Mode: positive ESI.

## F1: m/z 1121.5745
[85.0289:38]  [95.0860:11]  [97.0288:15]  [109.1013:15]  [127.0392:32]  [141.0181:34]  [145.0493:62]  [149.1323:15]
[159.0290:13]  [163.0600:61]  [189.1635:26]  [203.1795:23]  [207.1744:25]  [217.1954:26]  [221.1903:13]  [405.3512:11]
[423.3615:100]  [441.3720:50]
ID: C54H89O24+; most likely C54H88O24 as [M+H]+. No structure assigned. Likely class: Prenol lipids. Retention time: 329 s.
Peaks: 441.3720 C30H49O2+ | 423.3615 C30H47O+ | 405.3512 C30H45+ | 221.1903 C15H25O+ | 217.1954 C16H25+ | 207.1744 C14H23O+ | 203.1795 C15H23+ | 189.1635 C14H21+ | 163.0600 C6H11O5+ | 159.0290 C6H7O5+ | 149.1323 C11H17+ | 145.0493 C6H9O4+ | 141.0181 C6H5O4+ | 127.0392 C6H7O3+ | 109.1013 C8H13+ | 97.0288 C5H5O2+ | 95.0860 C7H11+ | 85.0289 C4H5O2+

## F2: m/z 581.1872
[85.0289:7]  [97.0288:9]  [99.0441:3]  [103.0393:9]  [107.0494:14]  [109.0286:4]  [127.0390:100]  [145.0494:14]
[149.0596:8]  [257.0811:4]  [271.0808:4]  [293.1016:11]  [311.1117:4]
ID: Composition C27H33O14+; not identified further. Retention time: 297 s.
Peaks: 293.1016 C15H17O6+ | 257.0811 C15H13O4+ | 149.0596 C9H9O2+ | 145.0494 C6H9O4+ | 127.0390 C6H7O3+ | 107.0494 C7H7O+ | 103.0393 C4H7O3+ | 97.0288 C5H5O2+ | 85.0289 C4H5O2+

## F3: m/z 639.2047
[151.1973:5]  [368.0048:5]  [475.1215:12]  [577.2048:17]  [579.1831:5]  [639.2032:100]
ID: Composition C31H36NaO13+; not identified further. Retention time: 394 s.
Peaks: 639.2032 C31H36NaO13+ (precursor) | 579.1831 C29H32NaO11+ loss of C2H4O2 | 577.2048 C30H34NaO10+ loss of CH2O3 | 475.1215 C21H24NaO11+ loss of C10H12O2

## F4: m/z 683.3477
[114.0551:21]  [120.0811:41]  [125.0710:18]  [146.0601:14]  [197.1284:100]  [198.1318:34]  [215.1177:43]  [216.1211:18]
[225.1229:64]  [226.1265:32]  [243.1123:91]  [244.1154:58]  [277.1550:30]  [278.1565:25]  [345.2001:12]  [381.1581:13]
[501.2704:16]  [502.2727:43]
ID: C37H44FN8O4+ fits the precursor and fragments; [M+H]+ of C37H43FN8O4. Structure not assigned. Retention time: 360 s.
Peaks: 345.2001 C12H25N8O4+ | 278.1565 C16H21FNO2+ | 277.1550 C15H21N2O3+ | 244.1154 C7H14N7O3+ | 197.1284 C10H17N2O2+ | 146.0601 C9H8NO+ | 125.0710 C6H9N2O+ | 120.0811 C8H10N+ | 114.0551 C5H8NO2+

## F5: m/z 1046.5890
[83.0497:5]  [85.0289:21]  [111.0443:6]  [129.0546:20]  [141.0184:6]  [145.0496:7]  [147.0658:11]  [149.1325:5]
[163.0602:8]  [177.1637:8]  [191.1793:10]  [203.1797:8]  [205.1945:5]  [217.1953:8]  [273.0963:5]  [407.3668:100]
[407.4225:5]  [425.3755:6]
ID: C52H88NO20+; most likely C52H84O20 as [M+NH4]+. No structure assigned. Retention time: 407 s.
Peaks: 407.3668 C30H47+ | 217.1953 C16H25+ | 203.1797 C15H23+ | 191.1793 C14H23+ | 177.1637 C13H21+ | 163.0602 C6H11O5+ | 149.1325 C11H17+ | 147.0658 C6H11O4+ | 145.0496 C6H9O4+ | 141.0184 C6H5O4+ | 129.0546 C6H9O3+ | 111.0443 C6H7O2+ | 85.0289 C4H5O2+ | 83.0497 C5H7O+

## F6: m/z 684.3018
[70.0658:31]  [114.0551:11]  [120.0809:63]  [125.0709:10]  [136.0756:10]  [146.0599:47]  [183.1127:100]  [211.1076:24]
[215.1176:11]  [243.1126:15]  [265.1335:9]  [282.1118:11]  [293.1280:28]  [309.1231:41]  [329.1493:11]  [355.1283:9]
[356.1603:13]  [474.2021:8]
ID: C37H42N5O8+; most likely C37H41N5O8 as [M+H]+. No structure assigned. Retention time: 415 s.
Peaks: 474.2021 C27H28N3O5+ | 356.1603 C19H22N3O4+ | 282.1118 C15H14N4O2+• | 265.1335 C17H17N2O+ | 243.1126 C14H15N2O2+ | 215.1176 C13H15N2O+ | 211.1076 C10H15N2O3+ | 183.1127 C9H15N2O2+ | 146.0599 C9H8NO+ | 136.0756 C8H10NO+ | 125.0709 C6H9N2O+ | 120.0809 C8H10N+ | 114.0551 C5H8NO2+ | 70.0658 C4H8N+

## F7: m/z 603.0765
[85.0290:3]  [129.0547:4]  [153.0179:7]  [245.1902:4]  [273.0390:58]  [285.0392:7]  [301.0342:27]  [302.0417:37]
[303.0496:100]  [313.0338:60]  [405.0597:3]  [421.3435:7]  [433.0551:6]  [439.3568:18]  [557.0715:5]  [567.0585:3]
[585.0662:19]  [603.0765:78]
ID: Composition C30H19O14+; not identified further. Likely class: Flavonoids. Retention time: 420 s.
Peaks: 603.0765 C30H19O14+ (precursor) | 585.0662 C30H17O13+ loss of H2O | 557.0715 C29H17O12+ loss of CH2O2 | 433.0551 C23H13O9+ loss of C7H6O5 | 313.0338 C16H9O7+ | 303.0496 C15H11O7+ | 302.0417 C15H10O7+• | 301.0342 C15H9O7+ | 285.0392 C15H9O6+ | 273.0390 C14H9O6+ | 153.0179 C7H5O4+

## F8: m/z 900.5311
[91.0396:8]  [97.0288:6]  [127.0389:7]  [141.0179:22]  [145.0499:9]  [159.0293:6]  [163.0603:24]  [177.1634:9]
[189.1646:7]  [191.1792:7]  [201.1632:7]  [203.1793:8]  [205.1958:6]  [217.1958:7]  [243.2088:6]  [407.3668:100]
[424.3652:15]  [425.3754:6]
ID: C46H78NO16+; most likely C46H74O16 as [M+NH4]+. No structure assigned. Retention time: 427 s.
Peaks: 407.3668 C30H47+ | 217.1958 C16H25+ | 205.1958 C15H25+ | 203.1793 C15H23+ | 191.1792 C14H23+ | 189.1646 C14H21+ | 177.1634 C13H21+ | 163.0603 C6H11O5+ | 159.0293 C6H7O5+ | 145.0499 C6H9O4+ | 141.0179 C6H5O4+ | 127.0389 C6H7O3+ | 97.0288 C5H5O2+ | 91.0396 C3H7O3+

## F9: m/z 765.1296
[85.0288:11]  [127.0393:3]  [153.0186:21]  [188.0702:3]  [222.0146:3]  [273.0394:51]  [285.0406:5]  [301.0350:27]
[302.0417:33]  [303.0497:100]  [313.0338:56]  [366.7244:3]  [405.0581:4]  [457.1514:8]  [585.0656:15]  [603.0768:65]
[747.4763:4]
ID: C36H29O19+; most likely C36H28O19 as [M+H]+. No structure assigned. Likely class: Flavonoids. Retention time: 334 s.
Peaks: 603.0768 C30H19O14+ loss of C6H10O5 | 585.0656 C30H17O13+ loss of C6H12O6 | 313.0338 C16H9O7+ | 303.0497 C15H11O7+ | 302.0417 C15H10O7+• | 301.0350 C15H9O7+ | 285.0406 C15H9O6+ | 273.0394 C14H9O6+ | 153.0186 C7H5O4+ | 85.0288 C4H5O2+
Ranked candidates for C36H28O19 [M+H]+: O=C1c2c(O)cc(O)cc2OC2(c3ccc(OC4OC(CO)C(O)C(O)C4O)c(O)c3)Oc3ccc(-c4oc5cc(O)cc(O)c5c(=O)c4O)cc3OC12O: 6% | O=C1c2c(O)cc(O)cc2OC2(c3ccc(O)c(O)c3)OC12c1c(O)cc(O)c2c(=O)c(O)c(-c3ccc(OC4OC(CO)C(O)C(O)C4O)c(O)c3)oc12: 5% | O=C1c2c(O)cc(O)cc2OC2(c3ccc(O)c(O)c3)Oc3ccc(-c4oc5cc(O)cc(O)c5c(=O)c4OC4OC(CO)C(O)C(O)C4O)cc3OC12O (in silico): 3% | not listed: 86%

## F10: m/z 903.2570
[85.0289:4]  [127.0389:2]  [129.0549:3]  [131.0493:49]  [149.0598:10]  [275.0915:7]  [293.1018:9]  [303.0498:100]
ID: Composition C42H47O22+; not identified further. Retention time: 300 s.
Peaks: 303.0498 C15H11O7+ | 293.1018 C15H17O6+ | 275.0915 C15H15O5+ | 149.0598 C9H9O2+ | 131.0493 C9H7O+

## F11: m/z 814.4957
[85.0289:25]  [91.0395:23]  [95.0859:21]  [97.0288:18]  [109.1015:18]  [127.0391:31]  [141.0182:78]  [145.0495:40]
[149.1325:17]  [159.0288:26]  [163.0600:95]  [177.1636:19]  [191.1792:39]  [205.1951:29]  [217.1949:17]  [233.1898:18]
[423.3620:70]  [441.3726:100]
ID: C42H72NO14+; most likely C42H68O14 as [M+NH4]+. No structure assigned. Retention time: 357 s.
Peaks: 441.3726 C30H49O2+ | 423.3620 C30H47O+ | 233.1898 C16H25O+ | 217.1949 C16H25+ | 205.1951 C15H25+ | 191.1792 C14H23+ | 177.1636 C13H21+ | 163.0600 C6H11O5+ | 159.0288 C6H7O5+ | 149.1325 C11H17+ | 145.0495 C6H9O4+ | 141.0182 C6H5O4+ | 127.0391 C6H7O3+ | 109.1015 C8H13+ | 97.0288 C5H5O2+ | 95.0859 C7H11+ | 91.0395 C3H7O3+ | 85.0289 C4H5O2+

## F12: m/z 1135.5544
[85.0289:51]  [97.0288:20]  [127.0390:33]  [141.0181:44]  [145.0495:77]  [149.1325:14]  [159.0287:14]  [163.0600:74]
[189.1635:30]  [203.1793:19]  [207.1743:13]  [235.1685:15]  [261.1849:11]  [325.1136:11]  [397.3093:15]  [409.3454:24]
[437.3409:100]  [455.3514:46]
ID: C54H87O25+; most likely C54H86O25 as [M+H]+. No structure assigned. Retention time: 319 s.
Peaks: 455.3514 C30H47O3+ | 437.3409 C30H45O2+ | 325.1136 C12H21O10+ | 261.1849 C17H25O2+ | 207.1743 C14H23O+ | 203.1793 C15H23+ | 189.1635 C14H21+ | 163.0600 C6H11O5+ | 159.0287 C6H7O5+ | 149.1325 C11H17+ | 145.0495 C6H9O4+ | 141.0181 C6H5O4+ | 127.0390 C6H7O3+ | 97.0288 C5H5O2+ | 85.0289 C4H5O2+

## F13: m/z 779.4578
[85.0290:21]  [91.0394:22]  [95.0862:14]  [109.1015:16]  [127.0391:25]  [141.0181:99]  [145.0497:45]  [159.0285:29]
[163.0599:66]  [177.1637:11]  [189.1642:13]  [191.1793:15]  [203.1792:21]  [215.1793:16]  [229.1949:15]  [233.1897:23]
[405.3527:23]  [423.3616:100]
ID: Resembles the [M+H]+ spectrum of Olean-12-en-28-oic acid, 3-[(3-O-beta-D-glucopyranosyl-beta-D-glucopyranuronosyl)oxy]-, (3beta)- (CC1(C)CCC2(C(=O)O)CCC3(C)C(=CCC4C5(C)CCC(OC6OC(C(=O)O)C(O)C(OC7OC(CO)C(O)C(O)C7O)C6O)C(C)(C)C5CCC43C)C2C1, m/z 795.4525); the precursor differs by -O. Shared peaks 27, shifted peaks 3. Likely C42H66O13, observed as [M+H]+. The scaffold is a hypothesis. Retention time: 366 s.
Peaks: 423.3616 C30H47O+ | 233.1897 C16H25O+ | 215.1793 C16H23+ | 203.1792 C15H23+ | 191.1793 C14H23+ | 189.1642 C14H21+ | 177.1637 C13H21+ | 163.0599 C6H11O5+ | 159.0285 C6H7O5+ | 145.0497 C6H9O4+ | 141.0181 C6H5O4+ | 127.0391 C6H7O3+ | 109.1015 C8H13+ | 95.0862 C7H11+ | 91.0394 C3H7O3+ | 85.0290 C4H5O2+

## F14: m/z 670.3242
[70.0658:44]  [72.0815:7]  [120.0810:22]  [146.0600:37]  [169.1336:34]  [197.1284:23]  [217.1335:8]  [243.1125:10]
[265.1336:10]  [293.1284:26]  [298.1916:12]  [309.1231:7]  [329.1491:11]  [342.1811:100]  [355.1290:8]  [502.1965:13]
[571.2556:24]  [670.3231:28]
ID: C37H44N5O7+; most likely C37H43N5O7 as [M+H]+. No structure assigned. Retention time: 300 s.
Peaks: 670.3231 C37H44N5O7+ (precursor) | 571.2556 C32H35N4O6+ loss of C5H9NO | 502.1965 C28H28N3O6+ loss of C9H16N2O | 355.1290 C19H19N2O5+ | 342.1811 C19H24N3O3+ | 309.1231 C18H17N2O3+ | 298.1916 C18H24N3O+ | 293.1284 C18H17N2O2+ | 265.1336 C17H17N2O+ | 243.1125 C14H15N2O2+ | 217.1335 C13H17N2O+ | 197.1284 C10H17N2O2+ | 169.1336 C9H17N2O+ | 146.0600 C9H8NO+ | 120.0810 C8H10N+ | 72.0815 C4H10N+ | 70.0658 C4H8N+

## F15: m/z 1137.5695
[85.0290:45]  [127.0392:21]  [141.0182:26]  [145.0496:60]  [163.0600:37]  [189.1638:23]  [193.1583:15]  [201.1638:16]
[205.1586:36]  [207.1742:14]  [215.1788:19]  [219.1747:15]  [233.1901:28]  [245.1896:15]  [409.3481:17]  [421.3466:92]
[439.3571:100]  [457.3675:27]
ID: Level 3: related to the [M+H]+ ion of a known compound, CC1(C)CC2C3=CCC4C5(C)CCC(OC6OC(C(=O)O)C(O)C(O)C6OC6OC(CO)C(O)C(O)C6O)C(C)(CO)C5CCC4(C)C3(C)CCC2(C)C(OC2OCC(O)C(OC3OC(CO)C(O)C(O)C3O)C2O)C1O, with +CH2O (+30.0106 Da). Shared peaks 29, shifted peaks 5. So [M+H]+ of C54H88O25. The link is tentative. Retention time: 284 s.
Peaks: 457.3675 C30H49O3+ | 439.3571 C30H47O2+ | 421.3466 C30H45O+ | 245.1896 C17H25O+ | 233.1901 C16H25O+ | 219.1747 C15H23O+ | 207.1742 C14H23O+ | 205.1586 C14H21O+ | 201.1638 C15H21+ | 193.1583 C13H21O+ | 189.1638 C14H21+ | 163.0600 C6H11O5+ | 145.0496 C6H9O4+ | 141.0182 C6H5O4+ | 127.0392 C6H7O3+ | 85.0290 C4H5O2+

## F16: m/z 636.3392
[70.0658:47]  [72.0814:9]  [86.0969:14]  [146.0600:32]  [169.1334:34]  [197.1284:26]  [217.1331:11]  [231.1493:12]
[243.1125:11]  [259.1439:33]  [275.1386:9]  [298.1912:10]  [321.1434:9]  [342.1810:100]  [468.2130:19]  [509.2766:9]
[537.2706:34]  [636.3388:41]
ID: C34H46N5O7+; most likely C34H45N5O7 as [M+H]+. No structure assigned. Retention time: 291 s.
Peaks: 636.3388 C34H46N5O7+ (precursor) | 537.2706 C29H37N4O6+ loss of C5H9NO | 509.2766 C28H37N4O5+ loss of C6H9NO2 | 468.2130 C25H30N3O6+ loss of C9H16N2O | 342.1810 C19H24N3O3+ | 298.1912 C18H24N3O+ | 259.1439 C15H19N2O2+ | 243.1125 C14H15N2O2+ | 231.1493 C14H19N2O+ | 197.1284 C10H17N2O2+ | 169.1334 C9H17N2O+ | 146.0600 C9H8NO+ | 86.0969 C5H12N+ | 72.0814 C4H10N+ | 70.0658 C4H8N+

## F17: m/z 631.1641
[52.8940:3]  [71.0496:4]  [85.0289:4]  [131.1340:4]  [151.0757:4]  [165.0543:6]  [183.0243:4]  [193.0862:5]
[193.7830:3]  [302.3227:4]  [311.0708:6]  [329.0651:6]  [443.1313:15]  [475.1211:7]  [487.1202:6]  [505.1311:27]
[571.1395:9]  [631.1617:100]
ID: Composition C28H32NaO15+; not identified further. Retention time: 311 s.
Peaks: 631.1617 C28H32NaO15+ (precursor) | 505.1311 C22H26NaO12+ loss of C6H6O3 | 487.1202 C22H24NaO11+ loss of C6H8O4 | 475.1211 C21H24NaO11+ loss of C7H8O4 | 443.1313 C21H24NaO9+ loss of C7H8O6 | 311.0708 C21H11O3+ | 193.0862 C11H13O3+ | 165.0543 C9H9O3+ | 151.0757 C9H11O2+ | 85.0289 C4H5O2+ | 71.0496 C4H7O+

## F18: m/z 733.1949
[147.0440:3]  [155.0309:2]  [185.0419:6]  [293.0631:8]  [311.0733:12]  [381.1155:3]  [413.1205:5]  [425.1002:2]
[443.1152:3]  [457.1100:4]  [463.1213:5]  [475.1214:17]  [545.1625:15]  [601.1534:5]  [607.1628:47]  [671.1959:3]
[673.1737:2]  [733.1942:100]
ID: C32H38NaO18+; most likely C32H38O18 as [M+Na]+. No structure assigned. Retention time: 292 s.
Peaks: 733.1942 C32H38NaO18+ (precursor) | 673.1737 C30H34NaO16+ loss of C2H4O2 | 671.1959 C31H36NaO15+ loss of CH2O3 | 607.1628 C26H32NaO15+ loss of C6H6O3 | 601.1534 C27H30NaO14+ loss of C5H8O4 | 545.1625 C25H30NaO12+ loss of C7H8O6 | 475.1214 C21H24NaO11+ | 463.1213 C20H24NaO11+ | 457.1100 C21H22NaO10+ | 413.1205 C20H22NaO8+ | 381.1155 C16H22NaO9+ | 311.0733 C12H16NaO8+ | 293.0631 C12H14NaO7+ | 185.0419 C6H10NaO5+ | 155.0309 C5H8NaO4+ | 147.0440 C9H7O2+

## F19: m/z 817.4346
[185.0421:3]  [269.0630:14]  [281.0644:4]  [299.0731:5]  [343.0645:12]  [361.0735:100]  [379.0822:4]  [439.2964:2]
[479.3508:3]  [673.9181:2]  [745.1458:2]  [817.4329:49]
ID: [M+Na]+ of C42H66O14: Zingibroside R1, CC1(C)CCC2(C(=O)O)CCC3(C)C(=CCC4C5(C)CCC(OC6OC(C(=O)O)C(O)C(O)C6OC6OC(CO)C(O)C(O)C6O)C(C)(C)C5CCC43C)C2C1, or an isomer much like it. Retention time: 378 s.
Peaks: 817.4329 C42H66NaO14+ (precursor) | 361.0735 C12H18NaO11+ | 343.0645 C12H16NaO10+ | 281.0644 C11H14NaO7+ | 269.0630 C10H14NaO7+
Ranked candidates for C42H66O14 [M+Na]+: Zingibroside R1, CC1(C)CCC2(C(=O)O)CCC3(C)C(=CCC4C5(C)CCC(OC6OC(C(=O)O)C(O)C(O)C6OC6OC(CO)C(O)C(O)C6O)C(C)(C)C5CCC43C)C2C1: 27% | CC1(C)CC(=O)C2(C)CCC3(C)C(=CCC4C5(C)CCC(OC6OC(C(=O)O)C(O)C(O)C6OC6OC(CO)C(O)C(O)C6O)C(C)(CO)C5CCC43C)C2C1: 6% | Calendulaglycoside E, CC1(C)CCC2(C(=O)O)CCC3(C)C(=CCC4C5(C)CCC(OC6OC(C(=O)O)C(OC7OC(CO)C(O)C(O)C7O)C(O)C6O)C(C)(C)C5CCC43C)C2C1: 6% | CC1(C)CCC2(C(=O)O)CCC3(C)C(=CCC4C5(C)CCC(OC6OC(C(=O)O)C(O)C(OC7OC(CO)C(O)C(O)C7O)C6O)C(C)(C)C5CCC43C)C2C1: 4% | not listed: 57%

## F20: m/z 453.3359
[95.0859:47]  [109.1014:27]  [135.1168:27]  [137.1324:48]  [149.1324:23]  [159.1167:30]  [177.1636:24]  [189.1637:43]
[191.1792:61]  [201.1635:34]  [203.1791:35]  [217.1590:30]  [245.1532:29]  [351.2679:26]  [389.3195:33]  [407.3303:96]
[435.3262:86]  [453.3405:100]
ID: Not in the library, but it fragments like Ursolic acid (CC1CCC2(C(=O)O)CCC3(C)C(=CCC4C5(C)CCC(O)C(C)(C)C5CCC43C)C2C1C) offset by -4.0313 = -H4. 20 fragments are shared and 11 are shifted. Ion C30H45O3+, neutral C30H44O3. The link is tentative. Retention time: 342 s.
Peaks: 453.3405 C30H45O3+ (precursor) | 435.3262 C30H43O2+ loss of H2O | 407.3303 C29H43O+ loss of CH2O2 | 245.1532 C16H21O2+ | 217.1590 C15H21O+ | 203.1791 C15H23+ | 201.1635 C15H21+ | 191.1792 C14H23+ | 189.1637 C14H21+ | 177.1636 C13H21+ | 159.1167 C12H15+ | 149.1324 C11H17+ | 137.1324 C10H17+ | 135.1168 C10H15+ | 109.1014 C8H13+ | 95.0859 C7H11+

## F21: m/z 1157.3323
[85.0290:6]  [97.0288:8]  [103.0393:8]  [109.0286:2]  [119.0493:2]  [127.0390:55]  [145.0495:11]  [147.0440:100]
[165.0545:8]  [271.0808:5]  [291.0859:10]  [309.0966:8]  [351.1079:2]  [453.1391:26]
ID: Composition C54H61O28+; not identified further. Retention time: 307 s.
Peaks: 453.1391 C21H25O11+ | 309.0966 C15H17O7+ | 291.0859 C15H15O6+ | 271.0808 C12H15O7+ | 165.0545 C9H9O3+ | 147.0440 C9H7O2+ | 145.0495 C6H9O4+ | 127.0390 C6H7O3+ | 103.0393 C4H7O3+ | 97.0288 C5H5O2+ | 85.0290 C4H5O2+
Ranked candidates for C27H30O14 [2M+H]+: Cc1occc(=O)c1OC1OC(COC(=O)CC(C)(O)CC(=O)O)C(O)C(OC(=O)C=Cc2ccc(O)cc2)C1O: 13% | Cc1occc(=O)c1OC1OC(COC(=O)CC(C)(O)CC(=O)O)C(O)C(O)C1OC(=O)C=Cc1ccc(O)cc1: 5% | not listed: 82%

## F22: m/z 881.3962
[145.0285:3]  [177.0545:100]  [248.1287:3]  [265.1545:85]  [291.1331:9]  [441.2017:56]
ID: Composition C48H57N4O12+; not identified further. Retention time: 333 s.
Peaks: 441.2017 C24H29N2O6+ | 265.1545 C14H21N2O3+ | 177.0545 C10H9O3+

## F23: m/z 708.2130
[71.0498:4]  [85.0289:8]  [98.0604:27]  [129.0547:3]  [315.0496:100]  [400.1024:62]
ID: C32H38NO17+; most likely C32H37NO17 as [M+H]+. No structure assigned. Retention time: 269 s.
Peaks: 400.1024 C20H18NO8+ | 315.0496 C16H11O7+ | 98.0604 C5H8NO+ | 85.0289 C4H5O2+ | 71.0498 C4H7O+

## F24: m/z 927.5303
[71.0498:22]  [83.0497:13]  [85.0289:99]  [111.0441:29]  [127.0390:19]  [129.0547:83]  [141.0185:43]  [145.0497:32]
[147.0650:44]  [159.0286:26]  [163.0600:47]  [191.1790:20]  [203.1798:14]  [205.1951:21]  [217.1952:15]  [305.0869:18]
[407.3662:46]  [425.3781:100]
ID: [M+H]+ of C48H78O17: CC1OC(OC2C(OC3C(OC4CCC5(C)C(CCC6(C)C5CC=C5C7CC(C)(C)CC(O)C7(C)CCC56C)C4(C)C)OC(C(=O)O)C(O)C3O)OC(CO)C(O)C2O)C(O)C(O)C1O, or an isomer much like it. Retention time: 415 s.
Peaks: 425.3781 C30H49O+ | 305.0869 C12H17O9+ | 217.1952 C16H25+ | 205.1951 C15H25+ | 203.1798 C15H23+ | 191.1790 C14H23+ | 163.0600 C6H11O5+ | 159.0286 C6H7O5+ | 147.0650 C6H11O4+ | 145.0497 C6H9O4+ | 141.0185 C6H5O4+ | 129.0547 C6H9O3+ | 127.0390 C6H7O3+ | 111.0441 C6H7O2+ | 85.0289 C4H5O2+ | 83.0497 C5H7O+ | 71.0498 C4H7O+
Ranked candidates for C48H78O17 [M+H]+: CC1OC(OC2C(OC3C(OC4CCC5(C)C(CCC6(C)C5CC=C5C7CC(C)(C)CC(O)C7(C)CCC56C)C4(C)C)OC(C(=O)O)C(O)C3O)OC(CO)C(O)C2O)C(O)C(O)C1O: 26% | not listed: 74%

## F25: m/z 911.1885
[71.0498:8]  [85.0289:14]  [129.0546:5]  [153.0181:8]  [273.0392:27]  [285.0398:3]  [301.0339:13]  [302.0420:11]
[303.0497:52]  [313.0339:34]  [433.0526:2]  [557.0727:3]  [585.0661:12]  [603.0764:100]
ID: C42H39O23+; most likely C42H38O23 as [M+H]+. No structure assigned. Likely class: Flavonoids. Retention time: 317 s.
Peaks: 603.0764 C30H19O14+ | 585.0661 C30H17O13+ | 313.0339 C16H9O7+ | 303.0497 C15H11O7+ | 302.0420 C15H10O7+• | 301.0339 C15H9O7+ | 273.0392 C14H9O6+ | 153.0181 C7H5O4+ | 129.0546 C6H9O3+ | 85.0289 C4H5O2+ | 71.0498 C4H7O+
Ranked candidates for C42H38O23 [M+H]+: CC1OC(OCC2OC(Oc3c(-c4ccc(O)c(O)c4)oc4c(C56OC5(c5ccc(O)c(O)c5)Oc5cc(O)cc(O)c5C6=O)c(O)cc(O)c4c3=O)C(O)C(O)C2O)C(O)C(O)C1O (in silico): 16% | not listed: 84%

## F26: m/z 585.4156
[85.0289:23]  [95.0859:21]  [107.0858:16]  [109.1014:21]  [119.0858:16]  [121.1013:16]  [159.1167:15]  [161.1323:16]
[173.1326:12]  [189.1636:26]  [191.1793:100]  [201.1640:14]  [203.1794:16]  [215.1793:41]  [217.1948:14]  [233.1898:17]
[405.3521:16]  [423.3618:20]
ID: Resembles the [M+H]+ spectrum of a known compound (CC(=O)OCC1(C)C(OC(C)=O)CCC2(C)CC3CCC4=C(CC(=O)C5C4(C)CCC(OC(C)=O)C5(C)C)CC3(C)CC21, m/z 599.3942); the precursor differs by +H2 -O. (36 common, 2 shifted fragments) Ion C36H57O6+, neutral C36H56O6. Probably a carbonyl reduced to CH2; the site is not known. Treat the relationship as a lead only. Retention time: 316 s.
Peaks: 423.3618 C30H47O+ loss of C6H10O5 | 405.3521 C30H45+ loss of C6H12O6 | 217.1948 C16H25+ | 215.1793 C16H23+ | 203.1794 C15H23+ | 201.1640 C15H21+ | 191.1793 C14H23+ | 189.1636 C14H21+ | 173.1326 C13H17+ | 161.1323 C12H17+ | 159.1167 C12H15+ | 121.1013 C9H13+ | 119.0858 C9H11+ | 109.1014 C8H13+ | 107.0858 C8H11+ | 95.0859 C7H11+ | 85.0289 C4H5O2+

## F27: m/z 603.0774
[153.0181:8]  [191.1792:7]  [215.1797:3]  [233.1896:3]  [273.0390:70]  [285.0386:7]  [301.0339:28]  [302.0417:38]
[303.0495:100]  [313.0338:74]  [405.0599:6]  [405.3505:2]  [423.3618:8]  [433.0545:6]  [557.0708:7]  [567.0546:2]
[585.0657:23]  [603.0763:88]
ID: Composition C30H19O14+; not identified further. Retention time: 317 s.
Peaks: 603.0763 C30H19O14+ (precursor) | 585.0657 C30H17O13+ loss of H2O | 557.0708 C29H17O12+ loss of CH2O2 | 405.0599 C22H13O8+ loss of C8H6O6 | 313.0338 C16H9O7+ | 303.0495 C15H11O7+ | 302.0417 C15H10O7+• | 301.0339 C15H9O7+ | 273.0390 C14H9O6+ | 153.0181 C7H5O4+

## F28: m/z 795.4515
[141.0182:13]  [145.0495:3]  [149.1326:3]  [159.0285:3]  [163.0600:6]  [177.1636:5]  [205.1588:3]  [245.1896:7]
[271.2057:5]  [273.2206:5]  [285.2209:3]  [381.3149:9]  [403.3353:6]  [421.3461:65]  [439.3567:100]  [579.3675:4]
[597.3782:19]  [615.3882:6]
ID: Composition C42H67O14+; not identified further. Retention time: 404 s.
Peaks: 615.3882 C36H55O8+ loss of C6H12O6 | 597.3782 C36H53O7+ loss of C6H14O7 | 439.3567 C30H47O2+ | 421.3461 C30H45O+ | 403.3353 C30H43+ | 381.3149 C27H41O+ | 271.2057 C19H27O+ | 245.1896 C17H25O+ | 177.1636 C13H21+ | 163.0600 C6H11O5+ | 141.0182 C6H5O4+

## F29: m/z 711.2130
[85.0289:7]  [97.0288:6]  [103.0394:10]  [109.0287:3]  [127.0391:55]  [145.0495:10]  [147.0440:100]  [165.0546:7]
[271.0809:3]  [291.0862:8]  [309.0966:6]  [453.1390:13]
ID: C32H39O18+; most likely C32H38O18 as [M+H]+. No structure assigned. Retention time: 292 s.
Peaks: 453.1390 C21H25O11+ | 309.0966 C15H17O7+ | 291.0862 C15H15O6+ | 165.0546 C9H9O3+ | 147.0440 C9H7O2+ | 145.0495 C6H9O4+ | 127.0391 C6H7O3+ | 103.0394 C4H7O3+ | 97.0288 C5H5O2+ | 85.0289 C4H5O2+

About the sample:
Organism: Styphnolobium japonicum
Mass spectrometer: Orbitrap Fusion
Sample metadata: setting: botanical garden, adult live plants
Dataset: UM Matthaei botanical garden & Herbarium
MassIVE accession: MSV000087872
